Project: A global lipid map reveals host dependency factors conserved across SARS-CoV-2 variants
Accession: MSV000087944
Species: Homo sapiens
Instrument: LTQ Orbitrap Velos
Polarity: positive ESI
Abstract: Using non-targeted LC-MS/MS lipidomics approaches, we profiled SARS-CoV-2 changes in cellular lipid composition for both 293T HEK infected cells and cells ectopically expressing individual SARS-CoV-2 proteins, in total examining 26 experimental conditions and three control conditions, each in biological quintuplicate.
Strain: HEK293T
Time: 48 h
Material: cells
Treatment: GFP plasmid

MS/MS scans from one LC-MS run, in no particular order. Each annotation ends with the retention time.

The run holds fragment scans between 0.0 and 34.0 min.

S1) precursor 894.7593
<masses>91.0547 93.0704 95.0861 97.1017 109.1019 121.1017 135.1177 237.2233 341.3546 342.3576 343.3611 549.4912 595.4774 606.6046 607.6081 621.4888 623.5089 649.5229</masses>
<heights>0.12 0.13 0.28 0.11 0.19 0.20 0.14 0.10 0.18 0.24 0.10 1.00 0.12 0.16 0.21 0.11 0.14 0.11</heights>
The ion is C57H100NO6+. Estimated probability 1.00. Retention time: 27.0 min.
Peak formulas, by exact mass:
  91.0547 = C7H7+
  93.0704 = C7H9+
  95.0861 = C7H11+
  97.1017 = C7H13+
  109.1019 = C8H13+
  121.1017 = C9H13+
  135.1177 = C10H15+
  237.2233 = C16H29O+
  549.4912 = C35H65O4+
  595.4774 = C39H63O4+
  607.6081 = C43H77N+•
  623.5089 = C41H67O4+
  649.5229 = C43H69O4+

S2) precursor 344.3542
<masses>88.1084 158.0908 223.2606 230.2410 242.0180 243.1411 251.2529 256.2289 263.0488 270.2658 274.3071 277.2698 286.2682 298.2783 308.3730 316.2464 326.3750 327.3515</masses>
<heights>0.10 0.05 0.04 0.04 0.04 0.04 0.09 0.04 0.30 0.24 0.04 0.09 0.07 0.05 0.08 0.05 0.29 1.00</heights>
The ion is C21H46NO2+. Estimated probability 0.92. Retention time: 9.9 min.

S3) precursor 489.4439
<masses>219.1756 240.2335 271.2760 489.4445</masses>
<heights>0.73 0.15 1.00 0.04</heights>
The ion is C31H57N2O2+. Estimated probability 0.96. Retention time: 10.0 min.
Peak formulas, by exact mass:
  219.1756 = C15H23O+
  240.2335 = C15H30NO+
  271.2760 = C16H35N2O+
  489.4445 = C31H57N2O2+ precursor

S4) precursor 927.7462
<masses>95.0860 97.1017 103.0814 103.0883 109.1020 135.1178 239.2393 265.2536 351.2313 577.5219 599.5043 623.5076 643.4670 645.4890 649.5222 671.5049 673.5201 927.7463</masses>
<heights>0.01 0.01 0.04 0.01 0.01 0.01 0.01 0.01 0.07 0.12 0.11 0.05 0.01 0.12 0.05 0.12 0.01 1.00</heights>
Tentative composition C59H100NaO6+. Retention time: 27.6 min.
Peak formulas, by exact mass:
  95.0860 = C7H11+
  97.1017 = C7H13+
  109.1020 = C8H13+
  135.1178 = C10H15+
  239.2393 = C16H31O+
  265.2536 = C18H33O+
  351.2313 = C22H32NaO2+
  577.5219 = C37H69O4+
  599.5043 = C37H68NaO4+
  623.5076 = C41H67O4+
  645.4890 = C41H66NaO4+
  671.5049 = C43H68NaO4+
  673.5201 = C43H70NaO4+
  927.7463 = C59H100NaO6+ precursor

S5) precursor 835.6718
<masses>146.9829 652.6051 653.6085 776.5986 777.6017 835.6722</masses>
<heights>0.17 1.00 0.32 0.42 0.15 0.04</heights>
Likely formula C47H93N2O6P ([M+Na]+, ion C47H93N2NaO6P+). Likely class: Sphingolipids. Estimated probability 0.95. Retention time: 23.4 min.
Peak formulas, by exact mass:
  146.9829 = C2H5NaO4P+
  776.5986 = C44H84NNaO6P+ (loss of C3H9N)
  835.6722 = C47H93N2NaO6P+ precursor

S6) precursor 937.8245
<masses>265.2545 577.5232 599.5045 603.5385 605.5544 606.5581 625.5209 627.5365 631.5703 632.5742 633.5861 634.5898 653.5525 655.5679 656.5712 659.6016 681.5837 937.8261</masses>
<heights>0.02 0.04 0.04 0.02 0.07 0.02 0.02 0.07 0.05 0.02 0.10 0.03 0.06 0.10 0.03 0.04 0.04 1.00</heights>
Likely formula C59H110O6 ([M+Na]+, ion C59H110NaO6+). Likely class: Glycerolipids. Estimated probability 0.92. Retention time: 29.1 min.
Peak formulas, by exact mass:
  265.2545 = C18H33O+
  577.5232 = C37H69O4+
  599.5045 = C37H68NaO4+
  603.5385 = C39H71O4+
  605.5544 = C39H73O4+
  625.5209 = C39H70NaO4+
  627.5365 = C39H72NaO4+
  631.5703 = C41H75O4+
  633.5861 = C41H77O4+
  653.5525 = C41H74NaO4+
  655.5679 = C41H76NaO4+
  659.6016 = C43H79O4+
  681.5837 = C43H78NaO4+
  937.8261 = C59H110NaO6+ precursor

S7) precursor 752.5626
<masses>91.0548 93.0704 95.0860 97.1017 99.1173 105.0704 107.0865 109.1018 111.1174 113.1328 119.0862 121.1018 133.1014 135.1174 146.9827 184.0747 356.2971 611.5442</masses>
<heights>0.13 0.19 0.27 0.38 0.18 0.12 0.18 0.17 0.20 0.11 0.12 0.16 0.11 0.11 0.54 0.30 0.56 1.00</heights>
The ion is C43H79NO7P+. Likely class: Glycerophospholipids. Estimated probability 0.99. Retention time: 20.8 min.
Peak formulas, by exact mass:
  91.0548 = C7H7+
  93.0704 = C7H9+
  95.0860 = C7H11+
  97.1017 = C7H13+
  99.1173 = C7H15+
  105.0704 = C8H9+
  107.0865 = C8H11+
  109.1018 = C8H13+
  111.1174 = C8H15+
  113.1328 = C8H17+
  119.0862 = C9H11+
  121.1018 = C9H13+
  133.1014 = C10H13+
  135.1174 = C10H15+
  184.0747 = C5H15NO4P+
  356.2971 = C24H38NO+
  611.5442 = C41H71O3+

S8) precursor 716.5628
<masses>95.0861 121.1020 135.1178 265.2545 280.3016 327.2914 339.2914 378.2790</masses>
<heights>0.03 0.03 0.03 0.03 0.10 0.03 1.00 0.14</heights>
The ion is C40H79NO7P+. Estimated probability 1.00. Retention time: 22.3 min.
Peak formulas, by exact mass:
  280.3016 = C19H38N+
  339.2914 = C21H39O3+
  378.2790 = C19H41NO4P+

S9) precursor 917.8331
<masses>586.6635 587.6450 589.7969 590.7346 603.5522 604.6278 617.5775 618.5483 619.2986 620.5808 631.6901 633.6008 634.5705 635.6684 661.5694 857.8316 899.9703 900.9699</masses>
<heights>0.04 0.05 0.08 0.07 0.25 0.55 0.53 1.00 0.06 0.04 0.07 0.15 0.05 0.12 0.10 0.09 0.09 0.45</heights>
The ion is C57H109N2O6+. Another ion of the same compound would help confirm this. Estimated probability 0.92. Retention time: 28.4 min.
Peak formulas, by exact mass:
  617.5775 = C40H75NO3+•
  618.5483 = C39H72NO4+
  631.6901 = C43H87N2+
  661.5694 = C41H75NO5+•

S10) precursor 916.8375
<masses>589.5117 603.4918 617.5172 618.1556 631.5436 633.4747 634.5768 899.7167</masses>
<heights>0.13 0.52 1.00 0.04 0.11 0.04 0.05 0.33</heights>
Tentative composition C58H110NO6+. Retention time: 28.5 min.
Peak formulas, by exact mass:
  589.5117 = C37H67NO4+•
  617.5172 = C39H69O5+
